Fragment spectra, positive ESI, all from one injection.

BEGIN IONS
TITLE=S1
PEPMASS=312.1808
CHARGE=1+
149.0598 100 C9H9O2+
105.0336 65 C7H5O+
177.0547 32
89.0598 16 C4H9O2+
239.0915 11 C12H15O5+ (loss of C4H11N)
145.1224 6 C8H17O2+
295.1542 6 C16H23O5+ (loss of NH3)
END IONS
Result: Ion formula C16H26NO5+; adduct and structure open. Class: Benzene and substituted derivatives. RT = 606 s

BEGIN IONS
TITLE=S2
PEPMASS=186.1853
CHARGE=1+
186.1852 100 C11H24NO+ (precursor)
116.1072 23 C6H14NO+ (loss of C5H10)
98.0965 8 C6H12N+ (loss of C5H12O)
115.1232 7
116.9719 7
117.9799 6
81.0700 4 C6H9+
130.0233 3
126.0547 3
114.9566 3
161.1447 2
101.0052 2
85.0168 2
END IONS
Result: C11H24NO+; most likely C11H23NO as [M+H]+. No structure assigned. RT = 597 s.
Structure candidates for C11H23NO [M+H]+, most likely first: 4-methyl-N-(2-methylbutyl)pentanamide, CCC(C)CNC(=O)CCC(C)C: 0.11; none of these: 0.89

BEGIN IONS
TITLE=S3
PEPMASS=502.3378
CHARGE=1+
219.1384 100 C14H19O2+
117.0547 87 C5H9O3+
171.1382 81 C10H19O2+
139.1119 71 C9H15O+
187.0967 67 C9H15O4+
121.0650 41 C8H9O+
143.1069 36 C8H15O2+
201.1280 34 C14H17O+
315.1813 32 C16H27O6+
83.0858 28 C6H11+
97.0649 28 C6H9O+
159.1171 26 C12H15+
89.0600 26 C4H9O2+
165.0911 25 C10H13O2+
217.1069 22 C10H17O5+
111.1170 21 C8H15+
133.0862 21 C6H13O3+
281.1759 21 C16H25O4+
183.1380 21 C11H19O2+
121.1013 20 C9H13+
237.1490 20 C14H21O3+
97.1014 20 C7H13+
99.0442 19 C5H7O2+
111.0805 18 C7H11O+
453.2481 17
161.0812 16 C7H13O4+
81.0702 15 C6H9+
155.0702 15 C8H11O3+
END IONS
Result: C26H48NO8+; most likely C26H44O8 as [M+NH4]+. No structure assigned. RT = 598 s

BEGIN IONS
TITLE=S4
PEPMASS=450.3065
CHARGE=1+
217.1073 100 C10H17O5+
111.1169 45 C8H15+
173.0810 35 C8H13O4+
155.0704 20 C8H11O3+
111.0441 13 C6H7O2+
199.1694 11 C12H23O2+
345.2275 9 C18H33O6+
235.1169 7 C10H19O6+
129.0548 5 C6H9O3+
199.0965 5 C10H15O4+
129.1275 4 C8H17O+
END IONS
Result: C22H44NO8+; most likely C22H40O8 as [M+NH4]+. No structure assigned. RT = 608 s

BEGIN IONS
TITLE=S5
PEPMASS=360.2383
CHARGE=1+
115.0754 100 C6H11O2+
149.0598 62 C9H9O2+
105.0336 24 C7H5O+
229.1436 11 C12H21O4+
97.0649 7 C6H9O+
177.0547 5 C10H9O3+
END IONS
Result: Tentative composition C18H34NO6+. RT = 600 s

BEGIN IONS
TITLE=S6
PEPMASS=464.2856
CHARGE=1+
243.1593 100 C13H23O4+
187.0967 47 C9H15O4+
217.1438 13 C11H21O4+
139.1118 11 C9H15O+
111.0442 11 C6H7O2+
161.0812 11 C7H13O4+
155.0707 10 C8H11O3+
143.0704 10 C7H11O3+
121.1011 7 C9H13+
129.0549 7 C6H9O3+
115.0754 7 C6H11O2+
81.0700 6 C6H9+
265.1622 5
83.0494 5 C5H7O+
199.1333 5 C11H19O3+
149.0965 5 C10H13O+
97.0650 4 C6H9O+
107.0856 4 C8H11+
END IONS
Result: C22H42NO9+; most likely C22H38O9 as [M+NH4]+. No structure assigned. RT = 611 s

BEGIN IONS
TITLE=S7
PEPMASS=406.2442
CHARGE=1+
229.1438 100 C12H21O4+
111.0442 16 C6H7O2+
143.0705 13 C7H11O3+
161.0811 9 C7H13O4+
115.0755 7 C6H11O2+
129.0548 7 C6H9O3+
END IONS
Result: C19H36NO8+; most likely C19H32O8 as [M+NH4]+. No structure assigned. RT = 595 s.
Structure candidates for C19H32O8 [M+NH4]+, most likely first: COC(=O)CCCCC(=O)OCC(C)(C)COC(=O)CCCCC(=O)OC (in silico): 0.12; none of these: 0.88

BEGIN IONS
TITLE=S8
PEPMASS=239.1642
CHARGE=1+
113.0598 100 C6H9O2+
95.0492 81 C6H7O+
121.1013 21 C9H13+
119.0857 10 C9H11+
145.1013 9 C11H13+ (loss of C3H10O3)
109.1013 8 C8H13+
179.0857 8
185.1326 8 C14H17+ (loss of 3 H2O)
203.1434 6 C14H19O+ (loss of 2 H2O)
221.1533 6 C14H21O2+ (loss of H2O)
105.0336 6
159.1171 5 C12H15+ (loss of C2H8O3)
105.0700 5 C8H9+
163.0754 5
161.1330 5 C12H17+ (loss of C2H6O3)
85.0650 5 C5H9O+
95.0856 4 C7H11+
107.0854 4 C8H11+
END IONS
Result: Level 3: related to the [M+H]+ ion of 7-methylidene-10-oxo-4-propan-2-ylundec-5-enoic acid, C=C(C=CC(CCC(=O)O)C(C)C)CCC(C)=O, with -CH2 (-14.0157 Da). (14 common, 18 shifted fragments) Likely C14H22O3, observed as [M+H]+. Treat the relationship as a lead only. RT = 615 s

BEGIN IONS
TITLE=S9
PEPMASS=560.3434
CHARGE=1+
171.1381 100 C10H19O2+
139.1118 85 C9H15O+
103.0390 46 C4H7O3+
87.0442 45 C4H7O2+
131.0705 42 C6H11O3+
97.0649 29 C6H9O+
111.1169 24 C8H15+
135.0804 20 C9H11O+
121.1011 18 C9H13+
97.1013 18 C7H13+
241.1439 18 C13H21O4+
121.0648 16 C8H9O+
89.0598 15 C4H9O2+
149.0962 15 C10H13O+
465.2864 14 C26H41O7+ (loss of C2H9NO3)
175.0965 11 C8H15O4+
133.0861 10 C6H13O3+
179.1069 10 C11H15O2+
165.0911 9 C10H13O2+
221.1174 9 C13H17O3+
93.0700 9 C7H9+
107.0853 8 C8H11+
131.0854 8 C10H11+
373.1853 6 C18H29O8+
157.1226 6 C9H17O2+
117.0546 6 C5H9O3+
560.3409 6 C28H50NO10+ (precursor)
83.0493 6 C5H7O+
END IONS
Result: C28H50NO10+; most likely C28H46O10 as [M+NH4]+. No structure assigned. RT = 599 s

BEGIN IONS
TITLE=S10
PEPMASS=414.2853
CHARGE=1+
171.1382 100 C10H19O2+
139.1118 64 C9H15O+
227.1281 45 C12H19O4+
117.0548 45 C5H9O3+
121.0649 26 C8H9O+
111.1169 24 C8H15+
165.0911 20 C10H13O2+
97.0649 19 C6H9O+
97.1013 16 C7H13+
255.1226 16 C13H19O5+
121.1013 14 C9H13+
83.0857 9 C6H11+
105.0703 9 C8H9+
365.2335 8 C21H33O5+ (loss of CH7NO)
89.0598 7
95.0494 6 C6H7O+
149.0960 6 C10H13O+
93.0701 6 C7H9+
95.0859 5 C7H11+
183.1381 5 C11H19O2+
81.0701 5 C6H9+
133.0862 5
147.0808 5 C10H11O+
177.0910 5 C11H13O2+
135.0805 5 C9H11O+
143.1432 4 C9H19O+
107.0858 4 C8H11+
397.2586 4 C22H37O6+ (loss of NH3)
END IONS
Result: C22H40NO6+; most likely C22H36O6 as [M+NH4]+. No structure assigned. RT = 598 s

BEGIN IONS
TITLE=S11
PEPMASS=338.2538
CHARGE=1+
89.0599 100 C4H9O2+
145.1225 76 C8H17O2+
103.0391 16 C4H7O3+
87.0442 15 C4H7O2+
203.1277 12
103.0755 12 C5H11O2+
131.1067 10 C7H15O2+
203.0836 10
167.1069 10 C10H15O2+
101.0962 8 C6H13O+
149.0962 8 C10H13O+
107.0856 7 C8H11+
117.0910 4 C6H13O2+
END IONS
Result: C16H36NO6+; most likely C16H32O6 as [M+NH4]+. No structure assigned. RT = 596 s.
Structure candidates for C16H32O6 [M+NH4]+, most likely first: 2-(2-butoxyethoxy)ethyl 2-(2-butoxyethoxy)acetate, CCCCOCCOCCOC(=O)COCCOCCCC: 0.46; none of these: 0.54

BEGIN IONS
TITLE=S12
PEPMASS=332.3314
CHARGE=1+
332.3314 100 C23H42N+ (precursor)
91.0543 33 C7H7+
240.2688 22 C16H34N+ (loss of C7H8)
111.0442 6
315.1975 6
95.0856 4 C7H11+
129.0548 4
153.1276 4
283.1911 3
115.0754 3
143.0705 3
161.0813 3
81.0701 3 C6H9+
109.1014 3 C8H13+
135.1171 2 C10H15+
154.1232 2
113.0598 2
107.0858 2 C8H11+
276.1603 2
101.0600 2
171.1378 2
119.0856 2 C9H11+
297.1870 2
149.0598 2
129.0912 2
93.0699 1 C7H9+
83.0493 1
153.0908 1
END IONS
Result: Ion formula C23H42N+; adduct and structure open. Class: Benzene and substituted derivatives. RT = 613 s

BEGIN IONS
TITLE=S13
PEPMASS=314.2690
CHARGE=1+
214.1803 100 C12H24NO2+
161.1326 24 C12H17+
121.0649 21 C8H9O+
179.1431 20
95.0856 16 C7H11+
197.1537 14 C12H21O2+
215.1645 12 C12H23O3+ (loss of C6H13N)
81.0701 9 C6H9+
103.0391 7 C4H7O3+
131.1068 5 C7H15O2+
133.1013 5 C10H13+
93.0700 4 C7H9+
83.0858 4 C6H11+
END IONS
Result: Ion formula C18H36NO3+; adduct and structure open. RT = 601 s

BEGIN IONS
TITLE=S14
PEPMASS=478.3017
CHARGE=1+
229.1437 100 C12H21O4+
111.0442 29 C6H7O2+
215.1280 27 C11H19O4+
301.2013 23 C16H29O5+
129.0547 19 C6H9O3+
443.2645 17 C23H39O8+ (loss of H2O + NH3)
429.2491 14 C22H37O8+ (loss of CH7NO)
143.0704 12 C7H11O3+
161.0812 10 C7H13O4+
147.0653 9 C6H11O4+
101.0598 9 C5H9O2+
83.0494 4 C5H7O+
115.0756 4 C6H11O2+
197.1174 4 C11H17O3+
END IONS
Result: C23H44NO9+; most likely C23H40O9 as [M+NH4]+. No structure assigned. RT = 594 s

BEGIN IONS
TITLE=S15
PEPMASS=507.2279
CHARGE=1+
238.1230 100 C16H16NO+
105.0336 40 C7H5O+
117.0701 22 C9H9+
256.1332 19 C16H18NO2+
224.1075 18 C15H14NO+
99.0440 9 C5H7O2+
323.1224 9
134.0964 7 C9H12N+
372.2114 7
252.1025 6 C16H14NO2+
122.0597 6 C7H8NO+
95.0493 6 C6H7O+
81.0702 5 C6H9+
133.1013 5 C10H13+
83.0860 4 C6H11+
79.0546 4 C6H7+
95.0855 4 C7H11+
END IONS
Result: C32H31N2O4+; most likely C32H30N2O4 as [M+H]+. No structure assigned. Class: Carboxylic acids and derivatives. RT = 612 s.
Structure candidates for C32H30N2O4 [M+H]+, most likely first: Asperphenamate, O=C(NC(COC(=O)C(Cc1ccccc1)NC(=O)c1ccccc1)Cc1ccccc1)c1ccccc1: 0.16; none of these: 0.84

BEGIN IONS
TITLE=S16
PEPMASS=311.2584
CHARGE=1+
95.0856 100 C7H11+
81.0701 61 C6H9+
109.1013 55 C8H13+
169.1225 25
123.1169 24 C9H15+
133.1014 21 C10H13+
83.0857 19 C6H11+
147.1170 19 C11H15+
93.0700 18 C7H9+
121.1014 18 C9H13+
107.0857 16 C8H11+
111.0805 16 C7H11O+
279.2321 16
135.1167 15 C10H15+
113.0962 15 C7H13O+
211.1329 13
243.2108 13
161.1326 13 C12H17+
165.1275 13 C11H17O+
193.1223 12
149.1330 12 C11H17+
151.1118 12 C10H15O+
261.2217 11
105.0700 11 C8H9+
137.1326 11 C10H17+
173.1328 10
119.0857 10 C9H11+
293.2476 10 C19H33O2+ (loss of H2O)
END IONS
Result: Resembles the [M+H]+ spectrum of FA 20:2 (m/z 309.2788); the precursor differs by +O -CH2. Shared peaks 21, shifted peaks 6. Likely C19H34O3, observed as [M+H]+. Treat the relationship as a lead only. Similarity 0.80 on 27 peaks. RT = 599 s

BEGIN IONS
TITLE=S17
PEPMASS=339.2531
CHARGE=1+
113.0597 100 C6H9O2+
95.0492 98 C6H7O+
221.1537 53 C14H21O2+
121.1012 24 C9H13+
239.1642 22 C14H23O3+
203.1431 16
185.1325 10 C14H17+
145.1012 7 C11H13+
109.1012 6 C8H13+
119.0855 5 C9H11+
163.1117 5 C11H15O+
161.1325 5 C12H17+
159.1169 4 C12H15+
END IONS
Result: C20H35O4+; most likely C20H34O4 as [M+H]+. No structure assigned. RT = 614 s

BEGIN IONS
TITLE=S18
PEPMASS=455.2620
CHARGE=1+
455.2608 100 C22H40NaO8+ (precursor)
257.0997 20 C10H18NaO6+
117.0547 16 C5H9O3+
367.2074 11
200.1725 5
103.0390 5 C4H7O3+
199.1698 5 C12H23O2+
83.0856 5 C6H11+
118.0578 4
165.1276 4 C11H17O+
133.1012 4 C10H13+
419.2797 3
121.1012 3 C9H13+
417.2622 3
147.1167 3 C11H15+
173.1331 3 C13H17+
81.0702 3 C6H9+
159.1178 2 C12H15+
145.1014 2 C11H13+
95.0858 2 C7H11+
107.0851 2 C8H11+
95.0493 2 C6H7O+
109.0646 2 C7H9O+
153.0912 2 C9H13O2+
157.1006 2 C12H13+
137.0962 2 C9H13O+
193.1211 2
123.0801 2 C8H11O+
END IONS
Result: C22H40NaO8+; most likely C22H40O8 as [M+Na]+. No structure assigned. This ion alone may not settle the call. RT = 608 s

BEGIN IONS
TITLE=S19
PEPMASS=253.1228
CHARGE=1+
235.1121 100 C17H15O+ (loss of H2O)
175.0756 83 C11H11O2+ (loss of C6H6)
211.0942 55
153.0912 27 C9H13O2+
193.1013 17 C15H13+ (loss of C2H4O2)
137.0963 12 C9H13O+
207.0811 9 C15H11O+ (loss of C2H6O)
109.1013 7
107.0857 7 C8H11+
151.1119 7
95.0858 7 C7H11+
135.0806 6 C9H11O+
175.1485 6
135.1167 6
119.0856 5 C9H11+
123.0804 5 C8H11O+
207.1168 5 C16H15+ (loss of CH2O2)
105.0337 5 C7H5O+
93.0701 5 C7H9+
221.1536 4
83.0860 4 C6H11+
81.0701 4 C6H9+
END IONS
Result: C17H17O2+; most likely C17H16O2 as [M+H]+. No structure assigned. RT = 593 s

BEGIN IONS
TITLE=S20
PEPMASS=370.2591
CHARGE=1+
171.1381 100 C10H19O2+
139.1118 66 C9H15O+
117.0547 25 C5H9O3+
97.0649 25 C6H9O+
183.1017 21 C10H15O3+
111.1170 16 C8H15+
211.0963 15 C11H15O4+
121.1013 14 C9H13+
253.1436 14 C14H21O4+
121.0649 11 C8H9O+
143.1432 10 C9H19O+
97.1013 10 C7H13+
235.1332 8
83.0857 7 C6H11+
352.2996 7
151.0757 6 C9H11O2+
209.1170 6 C12H17O3+
81.0701 6 C6H9+
165.0918 5 C10H13O2+
101.0599 5 C5H9O2+
95.0857 5 C7H11+
125.0962 5 C8H13O+
165.1274 5 C11H17O+
93.0702 4 C7H9+
107.0858 4 C8H11+
125.1329 4 C9H17+
95.0493 4 C6H7O+
END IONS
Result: Ion formula C20H36NO5+; adduct and structure open. RT = 597 s

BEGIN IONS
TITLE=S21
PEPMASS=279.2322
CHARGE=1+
95.0856 100 C7H11+
261.1842 95
107.0856 89 C8H11+
83.0857 78 C6H11+
109.1014 71 C8H13+
81.0701 71 C6H9+
133.1012 67 C10H13+
93.0700 62 C7H9+
167.0706 57
119.0858 56 C9H11+
121.1013 55 C9H13+
133.0648 52 C9H9O+
105.0699 48 C8H9+
135.1170 46 C10H15+
159.1173 46
147.1169 44 C11H15+
179.1065 44 C11H15O2+
229.1952 44 C17H25+ (loss of CH6O2)
123.1169 41 C9H15+
109.0646 38 C7H9O+
99.0441 38 C5H7O2+
111.0802 37 C7H11O+
151.0750 35 C9H11O2+
161.1322 32 C12H17+
95.0489 31 C6H7O+
149.0233 31
179.0698 31
131.0855 30 C10H11+
END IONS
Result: Ion formula C18H31O2+; adduct and structure open. Possibly an in-source product of S16. RT = 595 s

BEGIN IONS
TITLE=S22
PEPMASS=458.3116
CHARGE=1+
171.1381 100 C10H19O2+
139.1119 76 C9H15O+
271.1543 49 C14H23O5+
121.0650 26 C8H9O+
97.0650 24 C6H9O+
165.0913 21 C10H13O2+
111.1169 20 C8H15+
121.1014 15 C9H13+
89.0599 15
183.1382 14 C11H19O2+
97.1013 13 C7H13+
409.2590 11 C23H37O6+ (loss of CH7NO)
133.0861 9
117.0548 8 C5H9O3+
441.2849 8 C24H41O7+ (loss of NH3)
93.0700 7 C7H9+
209.1174 5 C12H17O3+
99.0442 4 C5H7O2+
END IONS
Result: C24H44NO7+; most likely C24H40O7 as [M+NH4]+. No structure assigned. RT = 598 s

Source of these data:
Instrument: Q Exactive
Run type: blank
Title: Moorea2021 Diel PearlJam Recharge
